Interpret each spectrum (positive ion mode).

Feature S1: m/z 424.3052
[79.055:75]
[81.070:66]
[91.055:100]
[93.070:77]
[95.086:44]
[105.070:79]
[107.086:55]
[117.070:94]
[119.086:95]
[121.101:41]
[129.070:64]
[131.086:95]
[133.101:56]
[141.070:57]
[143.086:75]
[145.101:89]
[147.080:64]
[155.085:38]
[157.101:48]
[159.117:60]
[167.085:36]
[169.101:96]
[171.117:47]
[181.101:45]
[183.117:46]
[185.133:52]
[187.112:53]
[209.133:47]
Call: C24H42NO5+; most likely C24H38O5 as [M+NH4]+. No structure assigned. Estimated probability 0.95. RT = 10.1 min.
Assigned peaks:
  m/z 209.133 C16H17+
  m/z 187.112 C13H15O+
  m/z 185.133 C14H17+
  m/z 183.117 C14H15+
  m/z 181.101 C14H13+
  m/z 171.117 C13H15+
  m/z 169.101 C13H13+
  m/z 167.085 C13H11+
  m/z 159.117 C12H15+
  m/z 157.101 C12H13+
  m/z 155.085 C12H11+
  m/z 143.086 C11H11+
  m/z 141.070 C11H9+
  m/z 131.086 C10H11+
  m/z 129.070 C10H9+
  m/z 119.086 C9H11+
  m/z 117.070 C9H9+
  m/z 107.086 C8H11+
  m/z 105.070 C8H9+
  m/z 95.086 C7H11+
  m/z 93.070 C7H9+
  m/z 91.055 C7H7+
  m/z 81.070 C6H9+
  m/z 79.055 C6H7+

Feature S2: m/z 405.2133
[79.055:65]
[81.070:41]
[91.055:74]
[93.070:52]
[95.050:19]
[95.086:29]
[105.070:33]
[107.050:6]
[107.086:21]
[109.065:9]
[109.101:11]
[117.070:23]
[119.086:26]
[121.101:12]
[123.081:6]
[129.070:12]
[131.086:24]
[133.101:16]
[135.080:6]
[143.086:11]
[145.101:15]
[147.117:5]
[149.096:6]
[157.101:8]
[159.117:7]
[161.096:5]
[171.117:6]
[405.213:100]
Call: Level 4: C19H32O9 | [M+H]+. RT = 10.2 min.
Assigned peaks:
  m/z 405.213 C19H33O9+ (precursor)
  m/z 171.117 C13H15+
  m/z 161.096 C11H13O+
  m/z 159.117 C12H15+
  m/z 157.101 C12H13+
  m/z 149.096 C10H13O+
  m/z 147.117 C11H15+
  m/z 143.086 C11H11+
  m/z 135.080 C9H11O+
  m/z 131.086 C10H11+
  m/z 129.070 C10H9+
  m/z 123.081 C8H11O+
  m/z 119.086 C9H11+
  m/z 117.070 C9H9+
  m/z 109.101 C8H13+
  m/z 109.065 C7H9O+
  m/z 107.086 C8H11+
  m/z 107.050 C7H7O+
  m/z 105.070 C8H9+
  m/z 95.086 C7H11+
  m/z 95.050 C6H7O+
  m/z 93.070 C7H9+
  m/z 91.055 C7H7+
  m/z 81.070 C6H9+
  m/z 79.055 C6H7+

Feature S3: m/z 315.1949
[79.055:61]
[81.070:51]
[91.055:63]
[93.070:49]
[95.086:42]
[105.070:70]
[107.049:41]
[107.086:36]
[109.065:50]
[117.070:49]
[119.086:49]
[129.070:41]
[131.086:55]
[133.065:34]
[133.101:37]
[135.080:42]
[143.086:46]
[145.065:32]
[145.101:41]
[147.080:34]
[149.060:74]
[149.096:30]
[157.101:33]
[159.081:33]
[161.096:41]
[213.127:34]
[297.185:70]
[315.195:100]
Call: Ion formula C20H27O3+; adduct and structure open. Estimated probability 1.00. RT = 10.2 min.
Assigned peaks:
  m/z 315.195 C20H27O3+ (precursor)
  m/z 297.185 C20H25O2+ (loss of H2O)
  m/z 213.127 C15H17O+
  m/z 161.096 C11H13O+
  m/z 159.081 C11H11O+
  m/z 157.101 C12H13+
  m/z 149.096 C10H13O+
  m/z 149.060 C9H9O2+
  m/z 145.065 C10H9O+
  m/z 143.086 C11H11+
  m/z 135.080 C9H11O+
  m/z 133.065 C9H9O+
  m/z 131.086 C10H11+
  m/z 129.070 C10H9+
  m/z 119.086 C9H11+
  m/z 117.070 C9H9+
  m/z 109.065 C7H9O+
  m/z 107.086 C8H11+
  m/z 107.049 C7H7O+
  m/z 105.070 C8H9+
  m/z 95.086 C7H11+
  m/z 93.070 C7H9+
  m/z 91.055 C7H7+
  m/z 81.070 C6H9+
  m/z 79.055 C6H7+

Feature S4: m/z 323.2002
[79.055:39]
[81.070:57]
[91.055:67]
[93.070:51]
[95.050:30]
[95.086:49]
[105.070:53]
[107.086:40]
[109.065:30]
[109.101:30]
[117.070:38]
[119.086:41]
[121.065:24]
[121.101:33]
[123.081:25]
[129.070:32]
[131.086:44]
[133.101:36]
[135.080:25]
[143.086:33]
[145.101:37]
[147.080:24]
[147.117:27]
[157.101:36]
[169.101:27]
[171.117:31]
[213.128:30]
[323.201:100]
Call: Ion formula C22H27O2+; adduct and structure open. Estimated probability 0.99. RT = 10.2 min.
Assigned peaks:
  m/z 323.201 C22H27O2+ (precursor)
  m/z 213.128 C15H17O+
  m/z 171.117 C13H15+
  m/z 169.101 C13H13+
  m/z 157.101 C12H13+
  m/z 147.117 C11H15+
  m/z 143.086 C11H11+
  m/z 135.080 C9H11O+
  m/z 131.086 C10H11+
  m/z 129.070 C10H9+
  m/z 123.081 C8H11O+
  m/z 121.065 C8H9O+
  m/z 119.086 C9H11+
  m/z 117.070 C9H9+
  m/z 109.101 C8H13+
  m/z 109.065 C7H9O+
  m/z 107.086 C8H11+
  m/z 105.070 C8H9+
  m/z 95.086 C7H11+
  m/z 95.050 C6H7O+
  m/z 93.070 C7H9+
  m/z 91.055 C7H7+
  m/z 81.070 C6H9+
  m/z 79.055 C6H7+

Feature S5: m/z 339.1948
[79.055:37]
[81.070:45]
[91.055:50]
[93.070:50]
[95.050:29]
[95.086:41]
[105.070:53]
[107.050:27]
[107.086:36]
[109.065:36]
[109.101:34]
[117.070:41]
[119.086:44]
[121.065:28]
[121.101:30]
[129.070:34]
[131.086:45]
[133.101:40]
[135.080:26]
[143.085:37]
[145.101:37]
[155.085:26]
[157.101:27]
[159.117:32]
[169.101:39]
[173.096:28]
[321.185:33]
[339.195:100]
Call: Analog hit: Gestoden | C#CC1(O)C=CC2C3CC=C4CC(=O)CCC4C3CCC21CC | [M+H]+ | delta +27.9949 | +CO. Likely C22H26O3, observed as [M+H]+. The link is tentative. RT = 10.2 min.
Assigned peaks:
  m/z 339.195 C22H27O3+ (precursor)
  m/z 321.185 C22H25O2+ (loss of H2O)
  m/z 173.096 C12H13O+
  m/z 169.101 C13H13+
  m/z 159.117 C12H15+
  m/z 157.101 C12H13+
  m/z 155.085 C12H11+
  m/z 143.085 C11H11+
  m/z 135.080 C9H11O+
  m/z 131.086 C10H11+
  m/z 129.070 C10H9+
  m/z 121.065 C8H9O+
  m/z 119.086 C9H11+
  m/z 117.070 C9H9+
  m/z 109.101 C8H13+
  m/z 109.065 C7H9O+
  m/z 107.086 C8H11+
  m/z 107.050 C7H7O+
  m/z 105.070 C8H9+
  m/z 95.086 C7H11+
  m/z 95.050 C6H7O+
  m/z 93.070 C7H9+
  m/z 91.055 C7H7+
  m/z 81.070 C6H9+
  m/z 79.055 C6H7+

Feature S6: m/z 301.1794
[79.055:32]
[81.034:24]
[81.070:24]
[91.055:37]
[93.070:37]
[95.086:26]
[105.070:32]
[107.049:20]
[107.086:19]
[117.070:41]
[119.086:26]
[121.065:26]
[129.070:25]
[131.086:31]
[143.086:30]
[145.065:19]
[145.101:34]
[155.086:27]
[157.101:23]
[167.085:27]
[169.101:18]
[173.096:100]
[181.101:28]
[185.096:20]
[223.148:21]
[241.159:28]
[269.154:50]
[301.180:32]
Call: Ion formula C19H25O3+; adduct and structure open. Estimated probability 1.00. RT = 10.2 min.
Assigned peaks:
  m/z 301.180 C19H25O3+ (precursor)
  m/z 269.154 C18H21O2+ (loss of CH4O)
  m/z 241.159 C17H21O+ (loss of C2H4O2)
  m/z 223.148 C17H19+ (loss of C2H6O3)
  m/z 185.096 C13H13O+
  m/z 181.101 C14H13+
  m/z 173.096 C12H13O+
  m/z 169.101 C13H13+
  m/z 167.085 C13H11+
  m/z 157.101 C12H13+
  m/z 155.086 C12H11+
  m/z 145.065 C10H9O+
  m/z 143.086 C11H11+
  m/z 131.086 C10H11+
  m/z 129.070 C10H9+
  m/z 121.065 C8H9O+
  m/z 119.086 C9H11+
  m/z 117.070 C9H9+
  m/z 107.086 C8H11+
  m/z 107.049 C7H7O+
  m/z 105.070 C8H9+
  m/z 95.086 C7H11+
  m/z 93.070 C7H9+
  m/z 91.055 C7H7+
  m/z 81.070 C6H9+
  m/z 81.034 C5H5O+
  m/z 79.055 C6H7+

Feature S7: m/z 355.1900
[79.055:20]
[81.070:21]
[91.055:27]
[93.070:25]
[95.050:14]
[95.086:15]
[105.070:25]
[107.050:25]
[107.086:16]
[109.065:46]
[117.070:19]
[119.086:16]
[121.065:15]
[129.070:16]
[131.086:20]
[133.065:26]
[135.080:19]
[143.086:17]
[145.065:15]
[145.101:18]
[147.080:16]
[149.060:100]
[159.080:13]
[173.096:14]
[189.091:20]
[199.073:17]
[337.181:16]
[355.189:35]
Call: Ion formula C22H27O4+; adduct and structure open. Estimated probability 1.00. RT = 10.3 min.
Assigned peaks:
  m/z 355.189 C22H27O4+ (precursor)
  m/z 337.181 C22H25O3+ (loss of H2O)
  m/z 189.091 C12H13O2+
  m/z 173.096 C12H13O+
  m/z 159.080 C11H11O+
  m/z 149.060 C9H9O2+
  m/z 145.065 C10H9O+
  m/z 143.086 C11H11+
  m/z 135.080 C9H11O+
  m/z 133.065 C9H9O+
  m/z 131.086 C10H11+
  m/z 129.070 C10H9+
  m/z 121.065 C8H9O+
  m/z 119.086 C9H11+
  m/z 117.070 C9H9+
  m/z 109.065 C7H9O+
  m/z 107.086 C8H11+
  m/z 107.050 C7H7O+
  m/z 105.070 C8H9+
  m/z 95.086 C7H11+
  m/z 95.050 C6H7O+
  m/z 93.070 C7H9+
  m/z 91.055 C7H7+
  m/z 81.070 C6H9+
  m/z 79.055 C6H7+

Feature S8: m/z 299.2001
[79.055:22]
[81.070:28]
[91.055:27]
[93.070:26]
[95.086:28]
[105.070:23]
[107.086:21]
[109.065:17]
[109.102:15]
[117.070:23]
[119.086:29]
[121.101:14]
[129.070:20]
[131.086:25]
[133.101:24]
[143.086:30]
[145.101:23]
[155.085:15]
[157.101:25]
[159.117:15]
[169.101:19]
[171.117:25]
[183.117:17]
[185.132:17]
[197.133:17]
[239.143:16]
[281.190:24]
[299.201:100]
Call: Ion formula C20H27O2+; adduct and structure open. Estimated probability 1.00. RT = 10.3 min.
Assigned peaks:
  m/z 299.201 C20H27O2+ (precursor)
  m/z 281.190 C20H25O+ (loss of H2O)
  m/z 239.143 C17H19O+ (loss of C3H8O)
  m/z 197.133 C15H17+
  m/z 185.132 C14H17+
  m/z 183.117 C14H15+
  m/z 171.117 C13H15+
  m/z 169.101 C13H13+
  m/z 159.117 C12H15+
  m/z 157.101 C12H13+
  m/z 155.085 C12H11+
  m/z 143.086 C11H11+
  m/z 131.086 C10H11+
  m/z 129.070 C10H9+
  m/z 119.086 C9H11+
  m/z 117.070 C9H9+
  m/z 109.102 C8H13+
  m/z 109.065 C7H9O+
  m/z 107.086 C8H11+
  m/z 105.070 C8H9+
  m/z 95.086 C7H11+
  m/z 93.070 C7H9+
  m/z 91.055 C7H7+
  m/z 81.070 C6H9+
  m/z 79.055 C6H7+

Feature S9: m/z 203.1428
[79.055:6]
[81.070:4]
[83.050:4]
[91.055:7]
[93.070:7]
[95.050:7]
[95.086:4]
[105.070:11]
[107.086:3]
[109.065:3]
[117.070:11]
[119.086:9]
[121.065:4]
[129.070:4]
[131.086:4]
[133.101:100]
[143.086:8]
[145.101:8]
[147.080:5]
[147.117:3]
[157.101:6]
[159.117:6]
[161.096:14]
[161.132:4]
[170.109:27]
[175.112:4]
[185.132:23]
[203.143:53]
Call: Ion formula C14H19O+; adduct and structure open. Estimated probability 1.00. RT = 10.3 min.
Assigned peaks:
  m/z 203.143 C14H19O+ (precursor)
  m/z 185.132 C14H17+ (loss of H2O)
  m/z 170.109 C13H14+•
  m/z 161.096 C11H13O+ (loss of C3H6)
  m/z 159.117 C12H15+ (loss of C2H4O)
  m/z 157.101 C12H13+ (loss of C2H6O)
  m/z 143.086 C11H11+ (loss of C3H8O)
  m/z 131.086 C10H11+ (loss of C4H8O)
  m/z 129.070 C10H9+ (loss of C4H10O)
  m/z 121.065 C8H9O+ (loss of C6H10)
  m/z 119.086 C9H11+ (loss of C5H8O)
  m/z 117.070 C9H9+ (loss of C5H10O)
  m/z 105.070 C8H9+ (loss of C6H10O)
  m/z 95.086 C7H11+
  m/z 95.050 C6H7O+
  m/z 93.070 C7H9+
  m/z 91.055 C7H7+
  m/z 83.050 C5H7O+
  m/z 79.055 C6H7+

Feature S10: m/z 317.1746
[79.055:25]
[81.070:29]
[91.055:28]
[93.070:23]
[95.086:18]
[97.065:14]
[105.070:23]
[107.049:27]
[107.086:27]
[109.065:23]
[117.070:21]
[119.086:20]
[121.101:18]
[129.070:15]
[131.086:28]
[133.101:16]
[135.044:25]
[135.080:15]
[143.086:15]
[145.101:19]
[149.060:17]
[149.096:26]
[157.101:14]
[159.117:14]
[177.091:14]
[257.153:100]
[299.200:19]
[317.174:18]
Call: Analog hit: 4-Androsten-11beta-ol-3,17-dione | CC12CC(O)C3C(CCC4=CC(=O)CCC43C)C1CCC2=O | [M+H]+ | delta +13.9793 | +O -H2. That gives C19H24O4 ([M+H]+). The formula is firmer than the structure. RT = 10.3 min.
Assigned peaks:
  m/z 317.174 C19H25O4+ (precursor)
  m/z 177.091 C11H13O2+
  m/z 159.117 C12H15+
  m/z 157.101 C12H13+
  m/z 149.096 C10H13O+
  m/z 149.060 C9H9O2+
  m/z 143.086 C11H11+
  m/z 135.080 C9H11O+
  m/z 135.044 C8H7O2+
  m/z 131.086 C10H11+
  m/z 129.070 C10H9+
  m/z 119.086 C9H11+
  m/z 117.070 C9H9+
  m/z 109.065 C7H9O+
  m/z 107.086 C8H11+
  m/z 107.049 C7H7O+
  m/z 105.070 C8H9+
  m/z 97.065 C6H9O+
  m/z 95.086 C7H11+
  m/z 93.070 C7H9+
  m/z 91.055 C7H7+
  m/z 81.070 C6H9+
  m/z 79.055 C6H7+

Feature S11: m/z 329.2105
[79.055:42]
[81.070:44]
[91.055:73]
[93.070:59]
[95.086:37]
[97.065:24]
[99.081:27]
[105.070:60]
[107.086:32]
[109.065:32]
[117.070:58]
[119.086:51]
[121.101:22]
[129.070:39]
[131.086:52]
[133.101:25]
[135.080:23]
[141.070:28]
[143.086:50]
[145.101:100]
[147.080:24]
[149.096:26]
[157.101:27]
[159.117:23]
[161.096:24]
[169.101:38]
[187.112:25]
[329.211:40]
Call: Ion formula C21H29O3+; adduct and structure open. Estimated probability 1.00. RT = 10.3 min.
Assigned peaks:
  m/z 329.211 C21H29O3+ (precursor)
  m/z 187.112 C13H15O+
  m/z 169.101 C13H13+
  m/z 161.096 C11H13O+
  m/z 159.117 C12H15+
  m/z 157.101 C12H13+
  m/z 149.096 C10H13O+
  m/z 143.086 C11H11+
  m/z 141.070 C11H9+
  m/z 135.080 C9H11O+
  m/z 131.086 C10H11+
  m/z 129.070 C10H9+
  m/z 119.086 C9H11+
  m/z 117.070 C9H9+
  m/z 109.065 C7H9O+
  m/z 107.086 C8H11+
  m/z 105.070 C8H9+
  m/z 99.081 C6H11O+
  m/z 97.065 C6H9O+
  m/z 95.086 C7H11+
  m/z 93.070 C7H9+
  m/z 91.055 C7H7+
  m/z 81.070 C6H9+
  m/z 79.055 C6H7+

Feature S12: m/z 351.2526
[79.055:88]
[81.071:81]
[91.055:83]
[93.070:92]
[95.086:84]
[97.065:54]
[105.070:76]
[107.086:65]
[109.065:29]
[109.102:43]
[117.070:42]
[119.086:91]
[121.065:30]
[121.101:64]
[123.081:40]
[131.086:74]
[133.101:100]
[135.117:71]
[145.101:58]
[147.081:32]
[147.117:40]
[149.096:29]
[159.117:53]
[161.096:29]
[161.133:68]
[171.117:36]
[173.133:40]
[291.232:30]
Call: C21H35O4+; most likely C21H34O4 as [M+H]+. No structure assigned. Estimated probability 0.94. RT = 10.3 min.
Assigned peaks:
  m/z 291.232 C19H31O2+ (loss of C2H4O2)
  m/z 173.133 C13H17+
  m/z 171.117 C13H15+
  m/z 161.133 C12H17+
  m/z 161.096 C11H13O+
  m/z 159.117 C12H15+
  m/z 149.096 C10H13O+
  m/z 147.117 C11H15+
  m/z 135.117 C10H15+
  m/z 131.086 C10H11+
  m/z 123.081 C8H11O+
  m/z 121.065 C8H9O+
  m/z 119.086 C9H11+
  m/z 117.070 C9H9+
  m/z 109.102 C8H13+
  m/z 109.065 C7H9O+
  m/z 107.086 C8H11+
  m/z 105.070 C8H9+
  m/z 97.065 C6H9O+
  m/z 95.086 C7H11+
  m/z 93.070 C7H9+
  m/z 91.055 C7H7+
  m/z 81.071 C6H9+
  m/z 79.055 C6H7+

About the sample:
Source given for the study: environmental samples
Instrument: Q Exactive
Sample: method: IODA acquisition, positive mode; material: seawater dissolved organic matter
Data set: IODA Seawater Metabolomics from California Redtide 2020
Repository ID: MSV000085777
